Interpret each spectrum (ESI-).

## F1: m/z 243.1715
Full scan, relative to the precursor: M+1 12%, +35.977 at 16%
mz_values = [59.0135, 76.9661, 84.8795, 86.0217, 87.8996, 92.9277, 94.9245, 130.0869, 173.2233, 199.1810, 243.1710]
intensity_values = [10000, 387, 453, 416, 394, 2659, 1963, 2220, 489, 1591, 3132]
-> Ion formula C12H23N2O3-; adduct and structure open. Another ion of the same compound would help confirm this. Observed at 1.6 min. Energy setting: 35.
Peak formulas, by exact mass: 243.1710: C12H23N2O3- (precursor); 199.1810: C11H23N2O- (CO2 lost); 130.0869: C6H12NO2-; 59.0135: C2H3O2-

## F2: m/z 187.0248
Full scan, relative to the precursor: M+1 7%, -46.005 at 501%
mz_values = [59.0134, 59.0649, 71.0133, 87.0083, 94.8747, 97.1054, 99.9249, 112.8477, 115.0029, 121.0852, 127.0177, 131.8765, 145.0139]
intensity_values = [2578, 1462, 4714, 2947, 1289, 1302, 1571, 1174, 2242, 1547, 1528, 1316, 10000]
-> Ion formula C7H7O6-; adduct and structure open. Observed at 1.5 min. Energy setting: 35.
Peak formulas, by exact mass: 145.0139: C5H5O5- (C2H2O lost); 115.0029: C4H3O4- (C3H4O2 lost); 87.0083: C3H3O3-; 71.0133: C3H3O2-; 59.0134: C2H3O2-

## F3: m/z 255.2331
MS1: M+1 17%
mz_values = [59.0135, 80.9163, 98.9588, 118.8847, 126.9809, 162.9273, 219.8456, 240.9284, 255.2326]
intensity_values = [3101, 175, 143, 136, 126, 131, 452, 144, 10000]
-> Ion formula C16H31O2-; adduct and structure open. May be an in-source fragment. Observed at 1.3 min. Energy setting: 35.
Peak formulas, by exact mass: 255.2326: C16H31O2- (precursor); 59.0135: C2H3O2-

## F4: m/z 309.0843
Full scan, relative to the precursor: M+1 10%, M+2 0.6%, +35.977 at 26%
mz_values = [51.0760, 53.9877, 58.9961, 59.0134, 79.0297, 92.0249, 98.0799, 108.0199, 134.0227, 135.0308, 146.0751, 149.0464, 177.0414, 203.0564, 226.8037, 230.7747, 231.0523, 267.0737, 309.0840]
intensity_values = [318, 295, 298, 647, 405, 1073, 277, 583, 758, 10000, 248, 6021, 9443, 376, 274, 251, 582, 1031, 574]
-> Ion formula C12H13N4O6-; adduct and structure open. Observed at 1.7 min. Energy setting: 35.
Peak formulas, by exact mass: 309.0840: C12H13N4O6- (precursor); 231.0523: C10H7N4O3- (C2H6O3 lost); 177.0414: C7H5N4O2-; 149.0464: C6H5N4O-; 135.0308: C5H3N4O-; 108.0199: C4H2N3O-; 92.0249: C4H2N3-; 79.0297: C4H3N2-; 59.0134: C2H3O2-

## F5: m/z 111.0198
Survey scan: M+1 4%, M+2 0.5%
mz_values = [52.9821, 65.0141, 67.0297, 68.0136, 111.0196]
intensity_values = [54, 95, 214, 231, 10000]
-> Ion formula C4H3N2O2-; adduct and structure open. Observed at 1.7 min. Energy setting: 35.
Peak formulas, by exact mass: 111.0196: C4H3N2O2- (precursor); 68.0136: C3H2NO- (HNCO lost); 67.0297: C3H3N2- (CO2 lost); 65.0141: C3HN2- (CH2O2 lost)

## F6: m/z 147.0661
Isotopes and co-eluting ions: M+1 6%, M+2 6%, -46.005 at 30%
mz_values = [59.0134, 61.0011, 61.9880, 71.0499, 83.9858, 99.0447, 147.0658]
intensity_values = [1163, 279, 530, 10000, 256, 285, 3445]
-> Ion formula C6H11O4-; adduct and structure open. Observed at 1.4 min. Energy setting: 35.
Peak formulas, by exact mass: 147.0658: C6H11O4- (precursor); 71.0499: C4H7O- (C2H4O3 lost); 59.0134: C2H3O2- (C4H8O2 lost)

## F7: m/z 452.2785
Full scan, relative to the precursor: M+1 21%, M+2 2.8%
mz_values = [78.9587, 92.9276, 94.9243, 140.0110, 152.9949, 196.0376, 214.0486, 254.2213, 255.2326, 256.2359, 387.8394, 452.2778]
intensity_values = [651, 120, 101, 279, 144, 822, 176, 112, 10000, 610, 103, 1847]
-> lysophosphatidylethanolamine; LPE 16:0; C21H44NO7P; [M-H]-. Observed at 1.4 min. Energy setting: 35.
Peak formulas, by exact mass: 452.2778: C21H43NO7P- (precursor); 255.2326: C16H31O2-; 196.0376: C5H11NO5P-; 78.9587: O3P-

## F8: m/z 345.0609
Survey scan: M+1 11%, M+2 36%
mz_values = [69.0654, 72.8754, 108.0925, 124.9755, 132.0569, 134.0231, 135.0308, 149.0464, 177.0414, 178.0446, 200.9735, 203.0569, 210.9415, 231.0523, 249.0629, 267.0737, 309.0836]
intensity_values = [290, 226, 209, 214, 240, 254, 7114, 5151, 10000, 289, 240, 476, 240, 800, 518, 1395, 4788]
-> Likely formula C12H14N4O6 ([M+Cl]-, ion C12H14ClN4O6-). Observed at 1.7 min. Energy setting: 35.
Ranked candidates for C12H14N4O6 [M+Cl]-: CC(=O)OCC1OC(n2cnc3c(=O)[nH]cnc32)C(O)C1O: 10%; none of these: 90%
Peak formulas, by exact mass: 309.0836: C12H13N4O6- (HCl lost); 231.0523: C10H7N4O3-; 203.0569: C9H7N4O2-; 177.0414: C7H5N4O2-; 149.0464: C6H5N4O-; 135.0308: C5H3N4O-

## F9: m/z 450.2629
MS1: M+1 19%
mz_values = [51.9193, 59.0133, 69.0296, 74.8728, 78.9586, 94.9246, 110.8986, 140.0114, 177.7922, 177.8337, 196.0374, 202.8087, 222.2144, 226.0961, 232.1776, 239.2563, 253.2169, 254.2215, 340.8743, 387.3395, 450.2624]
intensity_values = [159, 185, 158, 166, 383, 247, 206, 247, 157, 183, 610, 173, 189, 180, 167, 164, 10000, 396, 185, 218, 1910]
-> Fragments are those of a lysophosphatidylethanolamine. Mass fits LPE 16:1, C21H42NO7P, as [M-H]-. Observed at 1.4 min. Energy setting: 35.
Peak formulas, by exact mass: 450.2624: C21H41NO7P- (precursor); 253.2169: C16H29O2-; 196.0374: C5H11NO5P-

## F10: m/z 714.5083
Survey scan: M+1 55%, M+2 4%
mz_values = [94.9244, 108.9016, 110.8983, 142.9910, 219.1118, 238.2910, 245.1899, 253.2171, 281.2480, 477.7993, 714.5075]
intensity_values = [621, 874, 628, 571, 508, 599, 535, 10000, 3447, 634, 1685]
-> Likely formula C39H74NO8P ([M-H]-, ion C39H73NO8P-). Class: Glycerophospholipids. Observed at 1.4 min. Energy setting: 35.
Peak formulas, by exact mass: 714.5075: C39H73NO8P- (precursor); 281.2480: C18H33O2-; 253.2171: C16H29O2-; 245.1899: C17H25O-

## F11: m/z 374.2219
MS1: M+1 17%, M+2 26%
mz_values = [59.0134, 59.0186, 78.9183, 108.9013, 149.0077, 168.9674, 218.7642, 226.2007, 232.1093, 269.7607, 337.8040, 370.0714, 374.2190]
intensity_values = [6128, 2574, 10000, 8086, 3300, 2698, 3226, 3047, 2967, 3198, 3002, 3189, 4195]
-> No confident match or formula. Observed at 1.4 min. Energy setting: 35.

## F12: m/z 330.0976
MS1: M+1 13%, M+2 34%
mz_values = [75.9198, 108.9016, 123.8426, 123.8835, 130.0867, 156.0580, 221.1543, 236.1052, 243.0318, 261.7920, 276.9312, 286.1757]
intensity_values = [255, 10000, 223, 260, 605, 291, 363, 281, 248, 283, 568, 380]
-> No annotation. Observed at 1.6 min. Energy setting: 35.

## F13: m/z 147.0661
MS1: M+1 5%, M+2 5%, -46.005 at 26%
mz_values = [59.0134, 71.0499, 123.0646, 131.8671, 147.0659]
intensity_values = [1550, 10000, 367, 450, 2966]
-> Ion formula C6H11O4-; adduct and structure open. Observed at 1.6 min. Energy setting: 35.
Peak formulas, by exact mass: 147.0659: C6H11O4- (precursor); 71.0499: C4H7O- (C2H4O3 lost); 59.0134: C2H3O2- (C4H8O2 lost)

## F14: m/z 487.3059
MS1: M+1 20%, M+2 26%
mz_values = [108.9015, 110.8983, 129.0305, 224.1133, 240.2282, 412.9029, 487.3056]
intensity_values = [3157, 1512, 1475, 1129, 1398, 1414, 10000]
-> Unknown. Observed at 1.5 min. Energy setting: 35.

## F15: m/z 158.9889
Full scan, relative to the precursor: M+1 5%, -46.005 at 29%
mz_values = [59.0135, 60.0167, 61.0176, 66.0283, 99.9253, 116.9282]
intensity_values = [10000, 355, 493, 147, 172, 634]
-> Unassigned. Observed at 1.4 min. Energy setting: 35.

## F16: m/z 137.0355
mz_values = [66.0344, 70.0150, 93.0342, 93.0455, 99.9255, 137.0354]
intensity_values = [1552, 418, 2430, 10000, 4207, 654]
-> Likely formula C6H6N2O2 ([M-H]-, ion C6H5N2O2-). Observed at 1.8 min. Energy setting: 35.
Ranked candidates for C6H6N2O2 [M-H]-: Urocanic acid, O=C(O)C=Cc1cnc[nH]1: 18%; 2-aminonicotinic acid, Nc1ncccc1C(=O)O: 8%; 6-aminonicotinic acid, Nc1ccc(C(=O)O)cn1: 3%; none of these: 71%
Peak formulas, by exact mass: 137.0354: C6H5N2O2- (precursor); 93.0455: C5H5N2- (CO2 lost); 66.0344: C4H4N- (C2HNO2 lost)

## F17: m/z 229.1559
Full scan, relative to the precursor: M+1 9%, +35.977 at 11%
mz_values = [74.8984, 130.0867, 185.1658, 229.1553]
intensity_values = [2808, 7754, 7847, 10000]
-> Likely formula C11H22N2O3 ([M-H]-, ion C11H21N2O3-). Class: Carboxylic acids and derivatives. Observed at 1.7 min. Energy setting: 35.
Ranked candidates for C11H22N2O3 [M-H]-: Valylleucine, CC(C)CC(NC(=O)C(N)C(C)C)C(=O)O: 28%; 2-(5-aminopentanoylamino)-4-methylpentanoic acid, CC(C)CC(NC(=O)CCCCN)C(=O)O: 15%; none of these: 57%
Peak formulas, by exact mass: 229.1553: C11H21N2O3- (precursor); 185.1658: C10H21N2O- (CO2 lost); 130.0867: C6H12NO2- (C5H9NO lost)

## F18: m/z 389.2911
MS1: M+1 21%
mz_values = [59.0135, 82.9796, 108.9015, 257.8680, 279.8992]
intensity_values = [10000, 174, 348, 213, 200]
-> Ion formula C21H41O6-; adduct and structure open. Observed at 1.4 min. Energy setting: 35.
Peak formulas, by exact mass: 59.0135: C2H3O2-

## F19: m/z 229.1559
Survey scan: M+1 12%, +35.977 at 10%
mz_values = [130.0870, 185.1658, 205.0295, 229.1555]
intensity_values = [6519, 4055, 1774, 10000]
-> Likely formula C11H22N2O3 ([M-H]-, ion C11H21N2O3-). Class: Carboxylic acids and derivatives. Observed at 1.6 min. Energy setting: 35.
Ranked candidates for C11H22N2O3 [M-H]-: Valylleucine, CC(C)CC(NC(=O)C(N)C(C)C)C(=O)O: 28%; 2-(5-aminopentanoylamino)-4-methylpentanoic acid, CC(C)CC(NC(=O)CCCCN)C(=O)O: 17%; none of these: 55%
Peak formulas, by exact mass: 229.1555: C11H21N2O3- (precursor); 185.1658: C10H21N2O- (CO2 lost); 130.0870: C6H12NO2- (C5H9NO lost)

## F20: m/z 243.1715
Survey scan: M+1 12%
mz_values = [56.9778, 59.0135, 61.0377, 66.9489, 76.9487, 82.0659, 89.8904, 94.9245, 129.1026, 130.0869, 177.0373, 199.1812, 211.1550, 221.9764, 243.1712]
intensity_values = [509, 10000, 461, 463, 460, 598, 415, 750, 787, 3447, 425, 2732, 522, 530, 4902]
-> Ion formula C12H23N2O3-; adduct and structure open. Observed at 1.4 min. Energy setting: 35.
Peak formulas, by exact mass: 243.1712: C12H23N2O3- (precursor); 199.1812: C11H23N2O- (CO2 lost); 130.0869: C6H12NO2-; 129.1026: C6H13N2O-; 82.0659: C5H8N-; 59.0135: C2H3O2-

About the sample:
Organism: Vibrio cholerae
Acquired on: Thermo Fusion Orbitrap
Study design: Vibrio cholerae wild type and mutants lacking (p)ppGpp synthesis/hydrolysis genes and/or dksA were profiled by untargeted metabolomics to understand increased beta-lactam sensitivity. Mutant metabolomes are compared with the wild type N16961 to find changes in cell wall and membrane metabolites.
Material: bacterial cells
Method: hilic neg
Strain: N16961 background
This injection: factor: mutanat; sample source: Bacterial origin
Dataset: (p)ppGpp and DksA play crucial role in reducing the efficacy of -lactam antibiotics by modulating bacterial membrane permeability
